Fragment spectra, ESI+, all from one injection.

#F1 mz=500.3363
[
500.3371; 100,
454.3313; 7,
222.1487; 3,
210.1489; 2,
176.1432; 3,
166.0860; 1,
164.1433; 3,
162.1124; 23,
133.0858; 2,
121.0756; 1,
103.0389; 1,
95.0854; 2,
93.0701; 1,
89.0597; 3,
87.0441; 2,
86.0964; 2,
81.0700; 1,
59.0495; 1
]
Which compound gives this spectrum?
Ion formula probably C30H46NO5+. (p = 0.90). Retention time: 4.4 min.
Peak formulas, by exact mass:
500.3371 precursor
454.3313 C29H44NO3+ (CH2O2 lost)
222.1487 C13H20NO2+
210.1489 C12H20NO2+
176.1432 C12H18N+
166.0860 C9H12NO2+
164.1433 C11H18N+
162.1124 C7H16NO3+
103.0389 C4H7O3+
95.0854 C7H11+
93.0701 C7H9+
87.0441 C4H7O2+
86.0964 C5H12N+
81.0700 C6H9+
59.0495 C3H7O+

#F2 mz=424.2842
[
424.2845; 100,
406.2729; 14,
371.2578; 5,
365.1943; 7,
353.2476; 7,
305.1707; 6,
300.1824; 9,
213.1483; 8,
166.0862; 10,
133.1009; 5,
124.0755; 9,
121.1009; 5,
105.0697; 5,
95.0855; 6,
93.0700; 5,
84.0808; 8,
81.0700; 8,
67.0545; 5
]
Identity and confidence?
Ion formula probably C27H38NO3+. (p = 0.59). Retention time: 4.5 min.
Peak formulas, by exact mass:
424.2845 precursor
406.2729 C27H36NO2+ (H2O lost)
371.2578 C24H35O3+ (C3H3N lost)
353.2476 C24H33O2+ (C3H5NO lost)
213.1483 C12H21O3+
166.0862 C9H12NO2+
124.0755 C7H10NO+
121.1009 C9H13+
105.0697 C8H9+
95.0855 C7H11+
93.0700 C7H9+
84.0808 C5H10N+
81.0700 C6H9+
67.0545 C5H7+

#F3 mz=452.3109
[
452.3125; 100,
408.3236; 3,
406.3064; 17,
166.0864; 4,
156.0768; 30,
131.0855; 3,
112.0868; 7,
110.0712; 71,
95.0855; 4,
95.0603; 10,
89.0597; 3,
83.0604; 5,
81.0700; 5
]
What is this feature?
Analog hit: His-CA | CC(CCC(=O)NC(Cc1c[nH]cn1)C(=O)O)C1CCC2C3C(O)CC4CC(O)CCC4(C)C3CC(O)C12C | [M+H-H2O]+ | delta -76.0313 | -C6H4. Ion formula C24H42N3O5+. The formula is firmer than the structure. Retention time: 4.5 min.
Peak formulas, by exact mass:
452.3125 precursor
156.0768 C6H10N3O2+
131.0855 C10H11+
112.0868 C5H10N3+
110.0712 C5H8N3+
95.0855 C7H11+
95.0603 C5H7N2+
83.0604 C4H7N2+
81.0700 C6H9+

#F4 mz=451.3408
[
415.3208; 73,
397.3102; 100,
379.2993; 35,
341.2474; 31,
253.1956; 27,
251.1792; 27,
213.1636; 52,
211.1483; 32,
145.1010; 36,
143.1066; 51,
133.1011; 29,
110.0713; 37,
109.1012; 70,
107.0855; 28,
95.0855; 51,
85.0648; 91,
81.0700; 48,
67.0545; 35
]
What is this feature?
The ion is C27H47O5+. Likely class: Steroids and steroid derivatives. (p = 1.00). Retention time: 4.7 min.
Peak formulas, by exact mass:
415.3208 C27H43O3+ (2 H2O lost)
397.3102 C27H41O2+ (3 H2O lost)
379.2993 C27H39O+ (H8O4 lost)
213.1636 C16H21+
211.1483 C16H19+
145.1010 C11H13+
143.1066 C8H15O2+
109.1012 C8H13+
107.0855 C8H11+
95.0855 C7H11+
85.0648 C5H9O+
81.0700 C6H9+
67.0545 C5H7+

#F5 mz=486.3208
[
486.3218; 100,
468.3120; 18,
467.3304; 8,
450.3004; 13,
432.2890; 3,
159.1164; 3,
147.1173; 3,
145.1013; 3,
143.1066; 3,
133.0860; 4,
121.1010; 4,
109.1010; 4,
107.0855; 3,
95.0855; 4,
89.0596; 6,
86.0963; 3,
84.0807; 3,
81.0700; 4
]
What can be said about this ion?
The ion is C29H44NO5+. (p = 0.99). Retention time: 4.8 min.
Peak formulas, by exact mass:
486.3218 precursor
468.3120 C29H42NO4+ (H2O lost)
450.3004 C29H40NO3+ (2 H2O lost)
432.2890 C29H38NO2+ (3 H2O lost)
159.1164 C12H15+
147.1173 C11H15+
145.1013 C11H13+
143.1066 C8H15O2+
121.1010 C9H13+
109.1010 C8H13+
107.0855 C8H11+
95.0855 C7H11+
86.0963 C5H12N+
84.0807 C5H10N+
81.0700 C6H9+
Structure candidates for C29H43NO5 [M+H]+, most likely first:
CC12CCC3C(CCC4(O)CC(O)CCC34C=NC3CCCCC3)C1(O)CCC2C1=CC(=O)OC1 0.13
Delaminomycin C, CCC(O)C(C)C=CC=CC(O)CC1C=CC2CC(C)CC(C)C2C1(C)C(O)=C1C(=O)CNC1=O 0.07
none of these 0.80

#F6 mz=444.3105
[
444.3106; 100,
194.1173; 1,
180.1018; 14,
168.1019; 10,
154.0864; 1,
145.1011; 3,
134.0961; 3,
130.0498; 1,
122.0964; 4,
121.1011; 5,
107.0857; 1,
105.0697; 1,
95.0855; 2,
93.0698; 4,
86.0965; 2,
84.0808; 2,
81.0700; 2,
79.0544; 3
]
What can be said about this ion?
Ion formula probably C27H42NO4+. (p = 0.63). Retention time: 4.8 min.
Peak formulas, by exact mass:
444.3106 precursor
194.1173 C11H16NO2+
180.1018 C10H14NO2+
168.1019 C9H14NO2+
154.0864 C8H12NO2+
145.1011 C11H13+
134.0961 C9H12N+
130.0498 C5H8NO3+
122.0964 C8H12N+
121.1011 C9H13+
107.0857 C8H11+
105.0697 C8H9+
95.0855 C7H11+
93.0698 C7H9+
86.0965 C5H12N+
84.0808 C5H10N+
81.0700 C6H9+
79.0544 C6H7+

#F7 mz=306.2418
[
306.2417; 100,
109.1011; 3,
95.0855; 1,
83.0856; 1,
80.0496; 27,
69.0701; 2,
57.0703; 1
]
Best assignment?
The ion is C19H32NO2+. (p = 1.00). Retention time: 4.8 min.
Peak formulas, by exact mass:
306.2417 precursor
109.1011 C8H13+
95.0855 C7H11+
83.0856 C6H11+
80.0496 C5H6N+
69.0701 C5H9+
57.0703 C4H9+

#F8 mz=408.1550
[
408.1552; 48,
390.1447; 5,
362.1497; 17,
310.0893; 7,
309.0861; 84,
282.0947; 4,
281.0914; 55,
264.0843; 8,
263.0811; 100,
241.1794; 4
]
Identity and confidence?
C22H22N3O5+; most likely C22H21N3O5 as [M+H]+. No structure assigned. (p = 0.95). Retention time: 4.9 min.
Peak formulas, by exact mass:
408.1552 precursor
390.1447 C22H20N3O4+ (H2O lost)
362.1497 C21H20N3O3+ (CH2O2 lost)
309.0861 C17H13N2O4+ (C5H9NO lost)
281.0914 C16H13N2O3+
263.0811 C16H11N2O2+
Structure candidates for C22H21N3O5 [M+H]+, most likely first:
CC(C)C(NC(=O)c1cc2c([nH]c3ccccc32)c(-c2ccc(CO)o2)n1)C(=O)O (in silico) 0.23
none of these 0.77

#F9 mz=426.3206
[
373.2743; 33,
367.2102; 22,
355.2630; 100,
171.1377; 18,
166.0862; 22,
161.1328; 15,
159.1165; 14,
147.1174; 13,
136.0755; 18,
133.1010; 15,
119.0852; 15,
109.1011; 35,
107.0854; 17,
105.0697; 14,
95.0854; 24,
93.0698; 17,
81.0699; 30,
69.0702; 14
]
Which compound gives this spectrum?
The ion is C24H44NO5+. Likely class: Steroids and steroid derivatives. (p = 1.00). Retention time: 4.9 min.
Peak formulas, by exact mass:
373.2743 C24H37O3+ (2 H2O + NH3 lost)
355.2630 C24H35O2+ (H9NO3 lost)
171.1377 C10H19O2+
166.0862 C9H12NO2+
161.1328 C12H17+
159.1165 C12H15+
147.1174 C11H15+
119.0852 C9H11+
109.1011 C8H13+
107.0854 C8H11+
105.0697 C8H9+
95.0854 C7H11+
93.0698 C7H9+
81.0699 C6H9+
69.0702 C5H9+

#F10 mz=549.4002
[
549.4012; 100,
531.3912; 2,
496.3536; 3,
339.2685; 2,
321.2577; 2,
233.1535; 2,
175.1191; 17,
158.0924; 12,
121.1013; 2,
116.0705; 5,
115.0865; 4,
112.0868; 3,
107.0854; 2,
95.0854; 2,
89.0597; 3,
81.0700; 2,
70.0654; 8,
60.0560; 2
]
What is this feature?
Putatively Arg-DCA (C30H52N4O5, [M+H]+): CC(CCC(=O)NC(CCCN=C(N)N)C(=O)O)C1CCC2C3CCC4CC(O)CCC4(C)C3CC(O)C12C A positional isomer or stereoisomer could give the same spectrum. Retention time: 4.9 min.
Peak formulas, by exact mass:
549.4012 precursor
531.3912 C30H51N4O4+ (H2O lost)
496.3536 C30H46N3O3+ (2 H2O + NH3 lost)
339.2685 C24H35O+
175.1191 C6H15N4O2+ from *NC(CCCN=C(N)N)C(=O)O
158.0924 C6H12N3O2+ from *C(CCCN=C(N)N)C(=O)O
121.1013 C9H13+
116.0705 C5H10NO2+
115.0865 C5H11N2O+
112.0868 C5H10N3+
107.0854 C8H11+
95.0854 C7H11+
81.0700 C6H9+
70.0654 C4H8N+

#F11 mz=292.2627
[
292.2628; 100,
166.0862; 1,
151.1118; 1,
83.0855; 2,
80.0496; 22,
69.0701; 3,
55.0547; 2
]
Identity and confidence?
C19H34NO+; most likely C19H34NO as [M]+. No structure assigned. Likely class: Pyridines and derivatives. (p = 0.76). Retention time: 5.0 min.
Peak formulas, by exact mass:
292.2628 precursor
151.1118 C10H15O+
83.0855 C6H11+
80.0496 C5H6N+
69.0701 C5H9+
55.0547 C4H7+
Structure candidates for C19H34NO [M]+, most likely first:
1-pyridin-1-ium-1-yltetradecan-2-ol, CCCCCCCCCCCCC(O)C[n+]1ccccc1 0.14
OCCCCCCCCCCCCCC[n+]1ccccc1 (in silico) 0.03
CCCCCCCCCCCC(O)CC[n+]1ccccc1 (in silico) 0.03
none of these 0.80

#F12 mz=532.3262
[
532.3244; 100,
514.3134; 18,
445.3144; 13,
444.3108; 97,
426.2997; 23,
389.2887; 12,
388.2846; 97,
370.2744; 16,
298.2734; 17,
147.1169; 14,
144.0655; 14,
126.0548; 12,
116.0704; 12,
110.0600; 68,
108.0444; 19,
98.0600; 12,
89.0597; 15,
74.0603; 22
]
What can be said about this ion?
Ion formula probably C30H46NO7+. (p = 0.70). Retention time: 5.0 min.
Peak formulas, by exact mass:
532.3244 precursor
514.3134 C30H44NO6+ (H2O lost)
444.3108 C27H42NO4+ (C3H4O3 lost)
426.2997 C27H40NO3+
388.2846 C24H38NO3+
370.2744 C24H36NO2+
298.2734 C18H36NO2+
147.1169 C11H15+
144.0655 C6H10NO3+
126.0548 C6H8NO2+
116.0704 C5H10NO2+
110.0600 C6H8NO+
108.0444 C6H6NO+
98.0600 C5H8NO+
74.0603 C3H8NO+

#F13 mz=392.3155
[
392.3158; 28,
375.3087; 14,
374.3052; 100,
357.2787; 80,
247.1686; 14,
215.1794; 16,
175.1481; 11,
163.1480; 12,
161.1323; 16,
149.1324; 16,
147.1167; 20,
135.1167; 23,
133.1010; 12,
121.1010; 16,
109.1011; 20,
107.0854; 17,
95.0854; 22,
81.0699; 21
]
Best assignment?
The ion is C24H42NO3+. Likely class: Steroids and steroid derivatives. (p = 1.00). Retention time: 5.0 min.
Peak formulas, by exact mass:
392.3158 precursor
374.3052 C24H40NO2+ (H2O lost)
357.2787 C24H37O2+ (H2O + NH3 lost)
247.1686 C16H23O2+
215.1794 C16H23+
175.1481 C13H19+
163.1480 C12H19+
161.1323 C12H17+
149.1324 C11H17+
147.1167 C11H15+
135.1167 C10H15+
121.1010 C9H13+
109.1011 C8H13+
107.0854 C8H11+
95.0854 C7H11+
81.0699 C6H9+

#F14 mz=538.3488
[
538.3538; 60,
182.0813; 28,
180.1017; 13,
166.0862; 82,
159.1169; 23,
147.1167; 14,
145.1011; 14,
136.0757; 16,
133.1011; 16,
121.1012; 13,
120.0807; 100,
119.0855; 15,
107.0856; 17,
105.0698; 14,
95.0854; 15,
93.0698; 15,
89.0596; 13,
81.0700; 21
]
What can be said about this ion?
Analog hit: Phe-HDCA | CC(CCC(=O)NC(Cc1ccccc1)C(=O)O)C1CCC2C3CC(O)C4CC(O)CCC4(C)C3CCC12C | [M+H-2H2O]+ | delta +34.0055 | +H2O2. Ion formula C33H48NO5+. The link is tentative. Retention time: 5.0 min.
Peak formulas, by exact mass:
538.3538 precursor
166.0862 C9H12NO2+
159.1169 C12H15+
147.1167 C11H15+
145.1011 C11H13+
121.1012 C9H13+
120.0807 C8H10N+
119.0855 C9H11+
107.0856 C8H11+
105.0698 C8H9+
95.0854 C7H11+
93.0698 C7H9+
81.0700 C6H9+

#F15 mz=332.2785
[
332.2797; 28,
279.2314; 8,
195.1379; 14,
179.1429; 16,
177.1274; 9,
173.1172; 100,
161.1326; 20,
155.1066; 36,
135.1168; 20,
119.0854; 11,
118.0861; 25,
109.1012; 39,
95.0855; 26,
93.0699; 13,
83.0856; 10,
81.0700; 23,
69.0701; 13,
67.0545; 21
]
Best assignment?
The ion is C18H38NO4+. Likely class: Fatty Acyls. (p = 0.99). Retention time: 5.1 min.
Peak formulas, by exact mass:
332.2797 precursor
279.2314 C18H31O2+ (2 H2O + NH3 lost)
179.1429 C12H19O+
177.1274 C12H17O+
173.1172 C9H17O3+
161.1326 C12H17+
155.1066 C9H15O2+
135.1168 C10H15+
119.0854 C9H11+
109.1012 C8H13+
95.0855 C7H11+
93.0699 C7H9+
83.0856 C6H11+
81.0700 C6H9+
69.0701 C5H9+
67.0545 C5H7+

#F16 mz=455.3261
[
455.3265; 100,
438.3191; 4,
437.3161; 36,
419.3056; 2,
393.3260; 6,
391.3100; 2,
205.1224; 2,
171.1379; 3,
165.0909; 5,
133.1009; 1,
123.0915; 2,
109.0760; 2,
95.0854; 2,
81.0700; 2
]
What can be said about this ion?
The ion is C28H43N2O3+. (p = 1.00). Retention time: 5.2 min.
Peak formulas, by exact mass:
455.3265 precursor
437.3161 C28H41N2O2+ (H2O lost)
419.3056 C28H39N2O+ (2 H2O lost)
393.3260 C27H41N2+ (CH2O3 lost)
391.3100 C27H39N2+ (CH2O2 + H2O lost)
205.1224 C13H17O2+
171.1379 C10H19O2+
165.0909 C10H13O2+
123.0915 C7H11N2+
109.0760 C6H9N2+
95.0854 C7H11+
81.0700 C6H9+

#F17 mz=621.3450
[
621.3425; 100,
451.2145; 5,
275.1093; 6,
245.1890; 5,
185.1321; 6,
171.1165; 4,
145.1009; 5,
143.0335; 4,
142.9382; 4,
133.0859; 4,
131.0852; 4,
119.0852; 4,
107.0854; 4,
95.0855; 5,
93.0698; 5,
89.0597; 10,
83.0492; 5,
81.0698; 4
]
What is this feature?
C28H54NaO13+; most likely C28H54O13 as [M+Na]+. No structure assigned. (p = 0.96). Retention time: 5.3 min.
Peak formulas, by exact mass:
621.3425 precursor
275.1093 C10H20NaO7+
245.1890 C17H25O+
185.1321 C14H17+
171.1165 C13H15+
145.1009 C11H13+
143.0335 C6H7O4+
131.0852 C10H11+
119.0852 C9H11+
107.0854 C8H11+
95.0855 C7H11+
93.0698 C7H9+
89.0597 C4H9O2+
83.0492 C5H7O+
81.0698 C6H9+
Structure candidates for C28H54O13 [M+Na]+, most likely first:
CCCCCCCC(=O)OCCOCCOCCOCCOCCOCCOCCOCCOCCOCC(=O)O 0.49
CCCCC(CC)C(=O)OCCOCCOCCOCCOCCOCCOCCOCCOCCOCC(=O)O 0.07
none of these 0.44

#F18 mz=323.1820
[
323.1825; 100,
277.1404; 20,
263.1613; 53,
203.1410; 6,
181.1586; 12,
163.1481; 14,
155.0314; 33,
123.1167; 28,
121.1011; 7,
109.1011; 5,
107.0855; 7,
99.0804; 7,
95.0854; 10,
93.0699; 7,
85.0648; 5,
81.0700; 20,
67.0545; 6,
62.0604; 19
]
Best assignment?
C16H28NaO5+; most likely C16H28O5 as [M+Na]+. No structure assigned. (p = 0.92). Retention time: 5.5 min.
Peak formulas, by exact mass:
323.1825 precursor
277.1404 C14H22NaO4+ (C2H6O lost)
263.1613 C14H24NaO3+ (C2H4O2 lost)
203.1410 C12H20NaO+
181.1586 C12H21O+
163.1481 C12H19+
155.0314 C5H8NaO4+
123.1167 C9H15+
121.1011 C9H13+
109.1011 C8H13+
107.0855 C8H11+
99.0804 C6H11O+
95.0854 C7H11+
93.0699 C7H9+
85.0648 C5H9O+
81.0700 C6H9+
67.0545 C5H7+

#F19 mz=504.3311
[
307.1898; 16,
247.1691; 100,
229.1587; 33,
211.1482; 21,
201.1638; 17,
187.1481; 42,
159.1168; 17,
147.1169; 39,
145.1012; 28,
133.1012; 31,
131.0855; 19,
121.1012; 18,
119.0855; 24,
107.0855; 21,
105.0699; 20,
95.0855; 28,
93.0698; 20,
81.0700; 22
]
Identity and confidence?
The ion is C29H46NO6+. (p = 0.95). Retention time: 5.5 min.
Peak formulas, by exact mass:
307.1898 C18H27O4+
247.1691 C16H23O2+
229.1587 C16H21O+
211.1482 C16H19+
201.1638 C15H21+
187.1481 C14H19+
159.1168 C12H15+
147.1169 C11H15+
145.1012 C11H13+
131.0855 C10H11+
121.1012 C9H13+
119.0855 C9H11+
107.0855 C8H11+
105.0699 C8H9+
95.0855 C7H11+
93.0698 C7H9+
81.0700 C6H9+

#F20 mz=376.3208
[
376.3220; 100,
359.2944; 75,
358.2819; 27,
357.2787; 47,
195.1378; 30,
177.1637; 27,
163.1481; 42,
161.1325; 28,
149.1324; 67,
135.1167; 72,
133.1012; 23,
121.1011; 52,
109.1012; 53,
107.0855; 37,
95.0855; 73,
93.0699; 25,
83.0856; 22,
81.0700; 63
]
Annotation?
The ion is C24H42NO2+. Likely class: Steroids and steroid derivatives. (p = 1.00). Retention time: 5.6 min.
Peak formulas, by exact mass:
376.3220 precursor
359.2944 C24H39O2+ (NH3 lost)
195.1378 C12H19O2+
177.1637 C13H21+
163.1481 C12H19+
161.1325 C12H17+
149.1324 C11H17+
135.1167 C10H15+
121.1011 C9H13+
109.1012 C8H13+
107.0855 C8H11+
95.0855 C7H11+
93.0699 C7H9+
83.0856 C6H11+
81.0700 C6H9+

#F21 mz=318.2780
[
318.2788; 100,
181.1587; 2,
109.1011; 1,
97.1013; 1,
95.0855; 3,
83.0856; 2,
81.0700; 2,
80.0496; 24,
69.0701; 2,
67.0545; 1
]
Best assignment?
The ion is C21H36NO+. (p = 1.00). Retention time: 5.7 min.
Peak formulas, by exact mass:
318.2788 precursor
181.1587 C12H21O+
109.1011 C8H13+
97.1013 C7H13+
95.0855 C7H11+
83.0856 C6H11+
81.0700 C6H9+
80.0496 C5H6N+
69.0701 C5H9+
67.0545 C5H7+

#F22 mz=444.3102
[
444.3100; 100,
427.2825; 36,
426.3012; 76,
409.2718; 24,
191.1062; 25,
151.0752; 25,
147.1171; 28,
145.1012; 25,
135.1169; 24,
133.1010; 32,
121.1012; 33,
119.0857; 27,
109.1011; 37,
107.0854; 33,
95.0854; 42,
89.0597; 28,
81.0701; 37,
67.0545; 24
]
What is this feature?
The ion is C27H42NO4+. (p = 0.98). Retention time: 5.7 min.
Peak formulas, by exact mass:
444.3100 precursor
427.2825 C27H39O4+ (NH3 lost)
426.3012 C27H40NO3+ (H2O lost)
409.2718 C27H37O3+ (H2O + NH3 lost)
191.1062 C12H15O2+
151.0752 C9H11O2+
147.1171 C11H15+
145.1012 C11H13+
135.1169 C10H15+
121.1012 C9H13+
119.0857 C9H11+
109.1011 C8H13+
107.0854 C8H11+
95.0854 C7H11+
81.0701 C6H9+
67.0545 C5H7+

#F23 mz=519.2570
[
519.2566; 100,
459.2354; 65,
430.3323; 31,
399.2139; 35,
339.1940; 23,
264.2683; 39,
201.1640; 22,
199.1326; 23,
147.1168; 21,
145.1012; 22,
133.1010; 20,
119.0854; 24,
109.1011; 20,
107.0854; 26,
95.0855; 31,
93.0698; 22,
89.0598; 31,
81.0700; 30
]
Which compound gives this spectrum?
C26H40NaO9+; most likely C26H40O9 as [M+Na]+. No structure assigned. (p = 0.96). Retention time: 5.8 min.
Peak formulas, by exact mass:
519.2566 precursor
459.2354 C24H36NaO7+ (C2H4O2 lost)
399.2139 C22H32NaO5+
339.1940 C20H28NaO3+
201.1640 C15H21+
199.1326 C11H19O3+
147.1168 C11H15+
145.1012 C11H13+
119.0854 C9H11+
109.1011 C8H13+
107.0854 C8H11+
95.0855 C7H11+
93.0698 C7H9+
89.0598 C4H9O2+
81.0700 C6H9+

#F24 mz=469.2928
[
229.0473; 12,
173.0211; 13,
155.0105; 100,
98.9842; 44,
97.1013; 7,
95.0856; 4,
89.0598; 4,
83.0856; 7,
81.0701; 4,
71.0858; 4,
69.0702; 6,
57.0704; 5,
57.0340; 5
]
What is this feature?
Lipid LPG O-16:1 (C22H45O8P, [M+H]+); chains and positions are not fixed. (p = 0.92). Retention time: 6.1 min.
Peak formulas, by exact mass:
229.0473 C6H14O7P+
173.0211 C3H10O6P+
155.0105 C3H8O5P+
98.9842 H4O4P+
97.1013 C7H13+
95.0856 C7H11+
89.0598 C4H9O2+
83.0856 C6H11+
81.0701 C6H9+
71.0858 C5H11+
69.0702 C5H9+
57.0704 C4H9+
57.0340 C3H5O+

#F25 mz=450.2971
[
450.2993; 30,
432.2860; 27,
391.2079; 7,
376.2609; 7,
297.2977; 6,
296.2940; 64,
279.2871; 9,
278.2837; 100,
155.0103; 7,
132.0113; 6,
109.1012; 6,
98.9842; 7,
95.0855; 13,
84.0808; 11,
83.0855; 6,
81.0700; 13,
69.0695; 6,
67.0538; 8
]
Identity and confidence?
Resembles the [M+H]+ spectrum of LPE O-18:2 (m/z 464.3136); the precursor differs by -CH2. Likely C22H44NO6P, observed as [M+H]+. Reads as one CH2 fewer (demethylated form or lower homolog). The link is tentative. Retention time: 6.2 min.
Peak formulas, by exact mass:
450.2993 precursor
432.2860 C22H43NO5P+ (H2O lost)
376.2609 C19H39NO4P+ (C3H6O2 lost)
296.2940 C19H38NO+
278.2837 C19H36N+
155.0103 C3H8O5P+
109.1012 C8H13+
98.9842 H4O4P+
95.0855 C7H11+
84.0808 C5H10N+
83.0855 C6H11+
81.0700 C6H9+
69.0695 C5H9+
67.0538 C5H7+

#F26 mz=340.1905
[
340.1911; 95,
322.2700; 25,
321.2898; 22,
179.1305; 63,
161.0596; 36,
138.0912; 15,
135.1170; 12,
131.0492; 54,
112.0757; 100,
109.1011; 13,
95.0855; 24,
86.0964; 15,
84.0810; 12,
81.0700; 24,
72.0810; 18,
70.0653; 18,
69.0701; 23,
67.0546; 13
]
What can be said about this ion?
The ion is C21H26NO3+. Likely class: Benzodioxoles. (p = 0.99). Retention time: 6.3 min.
Peak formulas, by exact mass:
340.1911 precursor
179.1305 C11H17NO+•
161.0596 C10H9O2+
138.0912 C8H12NO+
135.1170 C10H15+
131.0492 C9H7O+
112.0757 C6H10NO+
109.1011 C8H13+
95.0855 C7H11+
86.0964 C5H12N+
84.0810 C5H10N+
81.0700 C6H9+
72.0810 C4H10N+
70.0653 C4H8N+
69.0701 C5H9+
67.0546 C5H7+

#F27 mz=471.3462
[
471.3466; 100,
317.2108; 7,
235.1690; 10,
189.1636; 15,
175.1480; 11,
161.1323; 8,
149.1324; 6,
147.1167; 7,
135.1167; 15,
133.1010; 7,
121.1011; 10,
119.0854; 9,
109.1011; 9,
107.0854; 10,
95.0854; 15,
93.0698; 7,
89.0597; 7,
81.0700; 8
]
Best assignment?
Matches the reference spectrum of enoxolone. Formula C30H46O4, ion [M+H]+, structure CC1(C(=O)O)CCC2(C)CCC3(C)C(=CC(=O)C4C5(C)CCC(O)C(C)(C)C5CCC43C)C2C1. Ambiguous: CC1(C(=O)O)CCC2(C)CCC3(C)C(=C2C1)CC(=O)C1C2(C)CCC(O)C(C)(C)C2CCC13C fits too. Belongs to Prenol lipids. Retention time: 6.5 min.
Peak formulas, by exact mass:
471.3466 precursor
317.2108 C20H29O3+
235.1690 C15H23O2+
189.1636 C14H21+
175.1480 C13H19+
161.1323 C12H17+
149.1324 C11H17+
147.1167 C11H15+
135.1167 C10H15+
121.1011 C9H13+
119.0854 C9H11+
109.1011 C8H13+
107.0854 C8H11+
95.0854 C7H11+
93.0698 C7H9+
81.0700 C6H9+

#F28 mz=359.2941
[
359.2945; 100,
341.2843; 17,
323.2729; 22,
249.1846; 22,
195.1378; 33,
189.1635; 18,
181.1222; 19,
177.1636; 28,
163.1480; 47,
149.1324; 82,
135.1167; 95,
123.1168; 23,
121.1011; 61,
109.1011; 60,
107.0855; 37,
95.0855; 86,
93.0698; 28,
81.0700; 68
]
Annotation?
The ion is C24H39O2+. Likely class: Steroids and steroid derivatives. (p = 1.00). Retention time: 6.7 min.
Peak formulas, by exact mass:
359.2945 precursor
341.2843 C24H37O+ (H2O lost)
323.2729 C24H35+ (2 H2O lost)
249.1846 C16H25O2+
195.1378 C12H19O2+
189.1635 C14H21+
181.1222 C11H17O2+
177.1636 C13H21+
163.1480 C12H19+
149.1324 C11H17+
135.1167 C10H15+
123.1168 C9H15+
121.1011 C9H13+
109.1011 C8H13+
107.0855 C8H11+
95.0855 C7H11+
93.0698 C7H9+
81.0700 C6H9+

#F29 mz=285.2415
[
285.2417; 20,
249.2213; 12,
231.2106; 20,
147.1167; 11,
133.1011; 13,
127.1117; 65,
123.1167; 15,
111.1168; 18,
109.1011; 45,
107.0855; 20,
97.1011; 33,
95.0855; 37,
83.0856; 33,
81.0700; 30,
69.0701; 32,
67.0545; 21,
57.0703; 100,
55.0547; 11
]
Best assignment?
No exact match. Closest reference: FA 18:2;O ([M+H]+ 297.2424), shifted by -12.0000 (-C). Formula C17H32O3, [M+H]+. The scaffold is a hypothesis. Retention time: 6.7 min.
Peak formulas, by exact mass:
285.2417 precursor
249.2213 C17H29O+ (2 H2O lost)
231.2106 C17H27+ (3 H2O lost)
147.1167 C11H15+
127.1117 C8H15O+
123.1167 C9H15+
111.1168 C8H15+
109.1011 C8H13+
107.0855 C8H11+
97.1011 C7H13+
95.0855 C7H11+
83.0856 C6H11+
81.0700 C6H9+
69.0701 C5H9+
67.0545 C5H7+
57.0703 C4H9+
55.0547 C4H7+

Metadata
Organism: Homo sapiens
Acquired on: Q Exactive
Study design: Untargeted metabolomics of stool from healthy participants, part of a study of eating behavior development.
Method: C18 RP-UHPLC, Q Exactive, positive mode
Extract: ethanol-water (9:1)
Material: stool
Clinical group: healthy
Title: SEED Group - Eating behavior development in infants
